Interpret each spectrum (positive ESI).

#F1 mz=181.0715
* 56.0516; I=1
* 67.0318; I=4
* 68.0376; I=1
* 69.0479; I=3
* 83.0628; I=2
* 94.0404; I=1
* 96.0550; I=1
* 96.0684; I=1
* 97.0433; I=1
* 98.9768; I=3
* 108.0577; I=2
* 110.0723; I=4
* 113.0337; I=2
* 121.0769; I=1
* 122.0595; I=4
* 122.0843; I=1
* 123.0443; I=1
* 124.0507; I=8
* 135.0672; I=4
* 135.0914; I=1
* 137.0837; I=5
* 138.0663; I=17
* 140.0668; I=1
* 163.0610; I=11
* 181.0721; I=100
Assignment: Ion C7H9N4O2+, likely [M+H]+ of C7H8N4O2; structure open. (p = 0.95). Eluted at 0.4 min.
Assigned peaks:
96.0550 C4H6N3+ (C3H3NO2 lost)
110.0723 C5H8N3+ (C2HNO2 lost)
113.0337 C4H5N2O2+ (C3H4N2 lost)
124.0507 C5H6N3O+ (C2H3NO lost)
135.0672 C6H7N4+ (CH2O2 lost)
138.0663 C6H8N3O+ (HNCO lost)
163.0610 C7H7N4O+ (H2O lost)
181.0721 C7H9N4O2+ (precursor)
Chance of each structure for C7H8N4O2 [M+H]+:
Theobromine, Cn1cnc2c1c(=O)[nH]c(=O)n2C: 0.16
3,7-dimethyl-9H-purine-6,8-dione, Cn1cnc(=O)c2c1[nH]c(=O)n2C: 0.07
1,7-dimethyl-9H-purine-6,8-dione, Cn1cnc2[nH]c(=O)n(C)c2c1=O: 0.05
1,9-dimethyl-7H-purine-6,8-dione, Cn1cnc2c([nH]c(=O)n2C)c1=O: 0.04
none of these: 0.68

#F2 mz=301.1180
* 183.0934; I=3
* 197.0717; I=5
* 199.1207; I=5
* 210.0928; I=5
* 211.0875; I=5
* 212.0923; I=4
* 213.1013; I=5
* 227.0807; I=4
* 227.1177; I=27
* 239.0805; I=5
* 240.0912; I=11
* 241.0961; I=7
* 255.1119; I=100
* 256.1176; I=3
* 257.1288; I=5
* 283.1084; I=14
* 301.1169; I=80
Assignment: The ion is C16H17N2O4+. May be an in-source fragment. (p = 1.00). Eluted at 0.4 min.
Assigned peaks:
197.0717 C12H9N2O+
210.0928 C14H12NO+ (C2H5NO3 lost)
211.0875 C13H11N2O+ (C3H6O3 lost)
213.1013 C13H13N2O+ (C3H4O3 lost)
227.0807 C13H11N2O2+ (C3H6O2 lost)
227.1177 C14H15N2O+ (C2H2O3 lost)
239.0805 C14H11N2O2+ (C2H6O2 lost)
241.0961 C14H13N2O2+ (C2H4O2 lost)
255.1119 C15H15N2O2+ (CH2O2 lost)
257.1288 C15H17N2O2+ (CO2 lost)
283.1084 C16H15N2O3+ (H2O lost)
301.1169 C16H17N2O4+ (precursor)

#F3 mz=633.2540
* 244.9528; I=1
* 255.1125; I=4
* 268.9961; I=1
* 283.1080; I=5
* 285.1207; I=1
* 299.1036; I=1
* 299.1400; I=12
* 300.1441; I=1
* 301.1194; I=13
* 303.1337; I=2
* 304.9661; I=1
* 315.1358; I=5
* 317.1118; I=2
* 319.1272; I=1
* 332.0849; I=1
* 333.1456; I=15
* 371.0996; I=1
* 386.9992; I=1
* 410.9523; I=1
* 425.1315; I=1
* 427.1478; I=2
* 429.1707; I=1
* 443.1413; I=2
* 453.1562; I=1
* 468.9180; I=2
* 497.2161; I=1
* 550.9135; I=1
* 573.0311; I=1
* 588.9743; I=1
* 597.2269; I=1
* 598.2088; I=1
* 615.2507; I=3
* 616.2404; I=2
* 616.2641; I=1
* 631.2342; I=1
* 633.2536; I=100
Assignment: Ion C33H37N4O9+, likely [M+H]+ of C33H36N4O9; structure open. (p = 0.91). Eluted at 0.4 min.
Assigned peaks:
255.1125 C15H15N2O2+
283.1080 C16H15N2O3+
285.1207 C11H17N4O5+
299.1036 C16H15N2O4+
299.1400 C17H19N2O3+
301.1194 C16H17N2O4+
303.1337 C16H19N2O4+
315.1358 C17H19N2O4+
317.1118 C16H17N2O5+
333.1456 C17H21N2O5+
371.0996 C17H15N4O6+
425.1315 C17H21N4O9+
429.1707 C27H25O5+
633.2536 C33H37N4O9+ (precursor)

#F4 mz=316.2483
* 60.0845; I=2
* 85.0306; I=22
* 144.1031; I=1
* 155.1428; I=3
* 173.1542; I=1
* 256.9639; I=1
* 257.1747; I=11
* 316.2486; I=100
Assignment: Lipid CAR 10:0 (C17H33NO4, [M+H]+), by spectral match. Branching and the place of the chain on the backbone are not determined. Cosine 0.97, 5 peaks. Eluted at 0.5 min.
Assigned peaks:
155.1428 C10H19O+
257.1747 C14H25O4+ (C3H9N lost)
316.2486 C17H34NO4+ (precursor)

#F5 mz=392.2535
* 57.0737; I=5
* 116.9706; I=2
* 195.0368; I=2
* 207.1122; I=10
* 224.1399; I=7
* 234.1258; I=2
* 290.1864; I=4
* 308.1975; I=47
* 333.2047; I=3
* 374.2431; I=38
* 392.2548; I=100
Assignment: Ion C21H34N3O4+, likely [M+H]+ of C21H33N3O4; structure open. Class: Benzene and substituted derivatives. (p = 0.96). Eluted at 0.8 min.
Assigned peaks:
207.1122 C11H15N2O2+
224.1399 C11H18N3O2+
290.1864 C16H24N3O2+
308.1975 C16H26N3O3+ (C5H8O lost)
374.2431 C21H32N3O3+ (H2O lost)
392.2548 C21H34N3O4+ (precursor)
Chance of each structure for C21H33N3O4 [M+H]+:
CC(C)(C)C(=O)Nc1cc(NC(=O)C(C)(C)C)c(O)c(NC(=O)C(C)(C)C)c1 (in silico): 0.04
CC(C)CC(=O)Nc1cc(NC(=O)CC(C)C)c(O)c(NC(=O)CC(C)C)c1 (in silico): 0.04
CCCCC(=O)Nc1cc(NC(=O)CCCC)c(O)c(NC(=O)CCCC)c1 (in silico): 0.03
none of these: 0.89

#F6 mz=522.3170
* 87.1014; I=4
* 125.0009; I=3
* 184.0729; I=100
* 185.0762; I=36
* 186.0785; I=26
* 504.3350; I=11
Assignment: Ion C25H49NO8P+, likely [M+H]+ of C25H48NO8P; structure open. Class: Glycerophospholipids. (p = 0.91). Eluted at 1.2 min.
Assigned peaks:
184.0729 C5H15NO4P+

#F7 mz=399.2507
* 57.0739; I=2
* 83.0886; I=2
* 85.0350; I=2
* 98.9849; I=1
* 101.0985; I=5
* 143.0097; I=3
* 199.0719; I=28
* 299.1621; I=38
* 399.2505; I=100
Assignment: C18H39O7P, seen as [M+H]+. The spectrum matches Tri(butoxyethyl)phosphate, CCCCOCCOP(=O)(OCCOCCCC)OCCOCCCC (MSI level 2). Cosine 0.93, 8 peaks. Eluted at 1.2 min.
Assigned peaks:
98.9849 H4O4P+
143.0097 C2H8O5P+
199.0719 C6H16O5P+
299.1621 C12H28O6P+ (piece *OP(=O)(OCCOCCCC)OCCOCCCC)
399.2505 C18H40O7P+ (precursor)

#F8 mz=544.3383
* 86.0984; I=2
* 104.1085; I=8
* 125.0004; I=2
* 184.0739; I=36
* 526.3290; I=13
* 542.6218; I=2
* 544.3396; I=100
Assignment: Fragments are those of a lysophosphatidylcholine. Mass fits LPC 20:4, C28H50NO7P, as [M+H]+. Eluted at 1.3 min.
Assigned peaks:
125.0004 C2H6O4P+
184.0739 C5H15NO4P+
526.3290 C28H49NO6P+ (H2O lost)
544.3396 C28H51NO7P+ (precursor)

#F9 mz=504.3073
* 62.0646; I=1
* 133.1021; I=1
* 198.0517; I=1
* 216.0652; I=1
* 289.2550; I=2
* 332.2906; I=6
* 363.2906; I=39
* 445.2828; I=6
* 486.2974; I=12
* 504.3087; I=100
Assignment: LPE 20:3, C25H46NO7P, [M+H]+; lysophosphatidylethanolamine by its class-specific fragments. Eluted at 1.6 min.
Assigned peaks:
363.2906 C23H39O3+
486.2974 C25H45NO6P+ (H2O lost)
504.3087 C25H47NO7P+ (precursor)

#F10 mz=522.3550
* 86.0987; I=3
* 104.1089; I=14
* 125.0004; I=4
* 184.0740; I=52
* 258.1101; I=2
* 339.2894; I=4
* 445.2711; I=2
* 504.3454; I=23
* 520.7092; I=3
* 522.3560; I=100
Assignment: The ion is C26H53NO7P+. (p = 1.00). Eluted at 1.8 min.
Assigned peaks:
125.0004 C2H6O4P+
184.0740 C5H15NO4P+
339.2894 C21H39O3+
504.3454 C26H51NO6P+ (H2O lost)
522.3560 C26H53NO7P+ (precursor)

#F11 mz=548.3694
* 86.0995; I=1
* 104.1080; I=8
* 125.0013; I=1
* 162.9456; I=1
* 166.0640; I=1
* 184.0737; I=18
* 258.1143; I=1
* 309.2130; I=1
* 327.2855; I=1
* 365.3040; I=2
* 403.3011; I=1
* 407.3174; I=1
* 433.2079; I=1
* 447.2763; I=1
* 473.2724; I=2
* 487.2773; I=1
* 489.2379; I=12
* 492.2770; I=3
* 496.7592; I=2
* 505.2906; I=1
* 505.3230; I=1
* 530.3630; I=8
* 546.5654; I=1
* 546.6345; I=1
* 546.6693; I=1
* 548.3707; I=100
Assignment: LPC 20:2, C28H54NO7P, [M+H]+; lysophosphatidylcholine by its class-specific fragments. Eluted at 2.0 min.
Assigned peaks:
104.1080 C5H14NO+
184.0737 C5H15NO4P+
258.1143 C15H16NO3+
365.3040 C23H41O3+
407.3174 C25H43O4+
530.3630 C28H53NO6P+ (H2O lost)
548.3707 C28H55NO7P+ (precursor)

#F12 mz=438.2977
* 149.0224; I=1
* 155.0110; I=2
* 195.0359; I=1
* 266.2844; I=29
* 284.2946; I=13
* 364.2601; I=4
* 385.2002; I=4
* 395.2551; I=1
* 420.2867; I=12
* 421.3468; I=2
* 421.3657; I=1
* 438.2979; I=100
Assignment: Level 3: C21H44NO6P | [M+H]+ | LPE O-16:1 or isomer. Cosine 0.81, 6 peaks. Eluted at 2.1 min.
Assigned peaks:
155.0110 C3H8O5P+
266.2844 C18H36N+
284.2946 C18H38NO+
364.2601 C18H39NO4P+ (C3H6O2 lost)
420.2867 C21H43NO5P+ (H2O lost)
438.2979 C21H45NO6P+ (precursor)

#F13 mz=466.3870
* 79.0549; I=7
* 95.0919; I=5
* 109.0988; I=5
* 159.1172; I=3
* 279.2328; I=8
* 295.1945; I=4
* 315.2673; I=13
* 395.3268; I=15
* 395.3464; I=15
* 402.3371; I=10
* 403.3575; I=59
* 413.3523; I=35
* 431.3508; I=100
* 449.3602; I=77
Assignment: The ion is C28H52NO4+. (p = 1.00). Eluted at 2.2 min.
Assigned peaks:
79.0549 C6H7+
279.2328 C18H31O2+
402.3371 C26H44NO2+ (C2H8O2 lost)
403.3575 C27H47O2+ (CH5NO2 lost)
431.3508 C28H47O3+ (H2O + NH3 lost)
449.3602 C28H49O4+ (NH3 lost)

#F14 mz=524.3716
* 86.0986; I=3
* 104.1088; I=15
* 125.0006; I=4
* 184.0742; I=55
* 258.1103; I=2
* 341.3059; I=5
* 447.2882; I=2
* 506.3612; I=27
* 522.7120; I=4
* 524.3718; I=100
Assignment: Lipid LPC 18:0 (C26H54NO7P, [M+H]+), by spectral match. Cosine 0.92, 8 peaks. Eluted at 2.4 min.
Assigned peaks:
125.0006 C2H6O4P+
184.0742 C5H15NO4P+
258.1103 C8H21NO6P+
341.3059 C21H41O3+
447.2882 C23H44O6P+ (C3H11NO lost)
506.3612 C26H53NO6P+ (H2O lost)
524.3718 C26H55NO7P+ (precursor)

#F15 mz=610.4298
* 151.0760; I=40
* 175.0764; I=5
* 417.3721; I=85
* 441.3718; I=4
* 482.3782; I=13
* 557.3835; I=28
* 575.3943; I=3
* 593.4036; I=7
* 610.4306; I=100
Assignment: Ion C34H60NO8+, likely [M+NH4]+ of C34H56O8; structure open. (p = 1.00). Eluted at 3.0 min.
Assigned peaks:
151.0760 C9H11O2+
175.0764 C11H11O2+
417.3721 C28H49O2+
441.3718 C30H49O2+
482.3782 C32H50O3+•
557.3835 C34H53O6+ (2 H2O + NH3 lost)
593.4036 C34H57O8+ (NH3 lost)
610.4306 C34H60NO8+ (precursor)
Chance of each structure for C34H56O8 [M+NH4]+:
Cc1c(OC2OC(C(=O)O)C(O)C(O)C2O)cc2c(c1C)OC(C)(CCCC(C)CCCC(C)CCCC(C)C)CC2 (in silico): 0.19
none of these: 0.81

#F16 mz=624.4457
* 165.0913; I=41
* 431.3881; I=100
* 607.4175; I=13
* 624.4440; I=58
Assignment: Ion C35H62NO8+, likely [M+NH4]+ of C35H58O8; structure open. (p = 1.00). Eluted at 3.1 min.
Assigned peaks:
165.0913 C10H13O2+
431.3881 C29H51O2+
607.4175 C35H59O8+ (NH3 lost)
624.4440 C35H62NO8+ (precursor)
Chance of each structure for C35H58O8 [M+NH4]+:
Cc1c(C)c2c(c(C)c1OC1OC(C(=O)O)C(O)C(O)C1O)CCC(C)(CCCC(C)CCCC(C)CCCC(C)C)O2 (in silico): 0.23
none of these: 0.77

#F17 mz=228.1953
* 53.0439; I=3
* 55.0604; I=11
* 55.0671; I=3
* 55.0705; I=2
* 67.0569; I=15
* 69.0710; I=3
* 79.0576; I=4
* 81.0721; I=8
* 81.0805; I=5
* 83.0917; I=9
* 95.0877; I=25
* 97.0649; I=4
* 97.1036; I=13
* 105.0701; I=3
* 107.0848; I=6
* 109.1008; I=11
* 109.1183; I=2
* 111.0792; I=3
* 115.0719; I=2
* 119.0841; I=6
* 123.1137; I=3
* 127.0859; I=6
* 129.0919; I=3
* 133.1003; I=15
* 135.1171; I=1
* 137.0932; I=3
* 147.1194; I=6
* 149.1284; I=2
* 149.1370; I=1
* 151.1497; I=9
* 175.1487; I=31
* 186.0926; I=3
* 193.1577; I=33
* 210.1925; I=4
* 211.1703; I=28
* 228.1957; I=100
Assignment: The ion is C13H26NO2+. Class: Fatty Acyls. (p = 1.00). Eluted at 3.3 min.
Assigned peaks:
69.0710 C5H9+
97.0649 C6H9O+
105.0701 C8H9+
107.0848 C8H11+
109.1008 C8H13+
129.0919 C7H13O2+ (C6H13N lost)
133.1003 C10H13+ (C3H13NO2 lost)
135.1171 C10H15+ (C3H11NO2 lost)
175.1487 C13H19+ (2 H2O + NH3 lost)
193.1577 C13H21O+ (H2O + NH3 lost)
211.1703 C13H23O2+ (NH3 lost)
228.1957 C13H26NO2+ (precursor)

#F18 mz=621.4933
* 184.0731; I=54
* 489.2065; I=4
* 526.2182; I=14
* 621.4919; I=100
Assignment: [M+H]+ of SM 28:0;O2, C33H69N2O6P (rule-based lipid annotation). Eluted at 3.9 min.
Assigned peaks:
184.0731 C5H15NO4P+
621.4919 C33H70N2O6P+ (precursor)

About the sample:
Species named by the depositors: Homo sapiens/Rattus norvegicus
Method: QTOF positive mode
Title: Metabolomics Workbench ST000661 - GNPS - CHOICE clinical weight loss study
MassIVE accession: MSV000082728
